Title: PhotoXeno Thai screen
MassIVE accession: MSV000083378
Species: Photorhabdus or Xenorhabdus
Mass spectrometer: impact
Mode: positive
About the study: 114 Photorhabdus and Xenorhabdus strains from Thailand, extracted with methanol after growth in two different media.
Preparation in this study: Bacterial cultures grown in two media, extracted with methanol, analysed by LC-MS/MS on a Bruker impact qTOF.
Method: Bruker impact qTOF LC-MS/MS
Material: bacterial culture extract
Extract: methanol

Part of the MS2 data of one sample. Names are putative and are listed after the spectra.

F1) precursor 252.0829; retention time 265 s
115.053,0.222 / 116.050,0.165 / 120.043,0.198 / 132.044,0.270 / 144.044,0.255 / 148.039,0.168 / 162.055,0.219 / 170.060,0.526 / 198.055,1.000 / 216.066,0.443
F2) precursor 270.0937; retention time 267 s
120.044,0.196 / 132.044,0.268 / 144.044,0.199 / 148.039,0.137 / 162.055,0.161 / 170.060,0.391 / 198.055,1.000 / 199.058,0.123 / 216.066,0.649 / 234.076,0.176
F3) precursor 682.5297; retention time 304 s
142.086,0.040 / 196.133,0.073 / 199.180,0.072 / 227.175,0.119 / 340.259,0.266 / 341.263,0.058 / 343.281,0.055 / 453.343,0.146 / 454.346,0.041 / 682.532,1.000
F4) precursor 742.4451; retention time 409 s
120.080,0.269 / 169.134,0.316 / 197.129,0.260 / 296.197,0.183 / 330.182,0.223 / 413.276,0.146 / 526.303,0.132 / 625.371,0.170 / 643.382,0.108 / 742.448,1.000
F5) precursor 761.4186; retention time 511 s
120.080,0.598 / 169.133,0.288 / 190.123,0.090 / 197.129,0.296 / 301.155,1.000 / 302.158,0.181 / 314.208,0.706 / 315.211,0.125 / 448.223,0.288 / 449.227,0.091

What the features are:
F1 (252.0829): The ion is C12H14NO5+. Estimated probability 1.00.
Candidates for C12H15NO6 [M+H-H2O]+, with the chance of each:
- 2-(2,3,4,5-tetrahydroxypent-1-enylamino)benzoic acid, O=C(O)c1ccccc1NC=C(O)C(O)C(O)CO (0.47)
- none of these (0.53)
Assigned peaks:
- m/z 115.053 C9H7+
- m/z 116.050 C8H6N+
- m/z 120.043 C7H6NO+
- m/z 132.044 C8H6NO+
- m/z 144.044 C9H6NO+
- m/z 148.039 C8H6NO2+
- m/z 162.055 C9H8NO2+ (C3H6O3 lost)
- m/z 170.060 C11H8NO+ (CH6O4 lost)
- m/z 198.055 C12H8NO2+ (3 H2O lost)
- m/z 216.066 C12H10NO3+ (2 H2O lost)
F2 (270.0937): Ion C12H16NO6+, likely [M+H]+ of C12H15NO6; structure open. Likely class: Benzene and substituted derivatives. Estimated probability 0.96.
Candidates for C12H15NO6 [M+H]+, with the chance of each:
- 2-(2,3,4,5-tetrahydroxypent-1-enylamino)benzoic acid, O=C(O)c1ccccc1NC=C(O)C(O)C(O)CO (0.20)
- 2-[(2,3,4-trihydroxyoxolan-2-yl)methylamino]benzoic acid, O=C(O)c1ccccc1NCC1(O)OCC(O)C1O (0.07)
- none of these (0.73)
Assigned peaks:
- m/z 120.044 C7H6NO+
- m/z 132.044 C8H6NO+
- m/z 144.044 C9H6NO+
- m/z 148.039 C8H6NO2+
- m/z 162.055 C9H8NO2+
- m/z 170.060 C11H8NO+
- m/z 198.055 C12H8NO2+ (H8O4 lost)
- m/z 216.066 C12H10NO3+ (3 H2O lost)
- m/z 234.076 C12H12NO4+ (2 H2O lost)
F3 (682.5297): Ion C34H68N9O5+, likely [M+H]+ of C34H67N9O5; structure open. Likely class: Carboxylic acids and derivatives. Estimated probability 0.96.
Assigned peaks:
- m/z 142.086 C7H12NO2+
- m/z 196.133 C11H18NO2+
- m/z 199.180 C11H23N2O+
- m/z 227.175 C12H23N2O2+
- m/z 682.532 C34H68N9O5+ precursor
F4 (742.4451): Ion C38H60N7O8+, likely [M+H]+ of C38H59N7O8; structure open. Estimated probability 0.98.
Candidates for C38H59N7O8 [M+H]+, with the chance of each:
- CC(C)C(N)C(=O)NC1C(=O)NC(Cc2ccccc2)C(=O)N2CCCC2C(=O)NC(C(C)C)C(=O)NC(C(C)C)C(=O)NC(C(C)C)C(=O)OC1C (in silico) (0.14)
- none of these (0.86)
Assigned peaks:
- m/z 120.080 C8H10N+
- m/z 169.134 C9H17N2O+
- m/z 197.129 C10H17N2O2+
- m/z 526.303 C28H40N5O5+
- m/z 643.382 C33H51N6O7+ (C5H9NO lost)
- m/z 742.448 C38H60N7O8+ precursor
F5 (761.4186): C41H56N6O8, [M+H]+: xentrivalpeptide Q or an isomer (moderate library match). CC(C)C(NC(=O)Cc1ccccc1)C(=O)NC1C(=O)NC(Cc2ccccc2)C(=O)N2CCCC2C(=O)NC(C(C)C)C(=O)NC(C(C)C)C(=O)OC1C.
Assigned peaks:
- m/z 120.080 C8H10N+
- m/z 169.133 C9H17N2O+
- m/z 190.123 C12H16NO+
- m/z 197.129 C10H17N2O2+
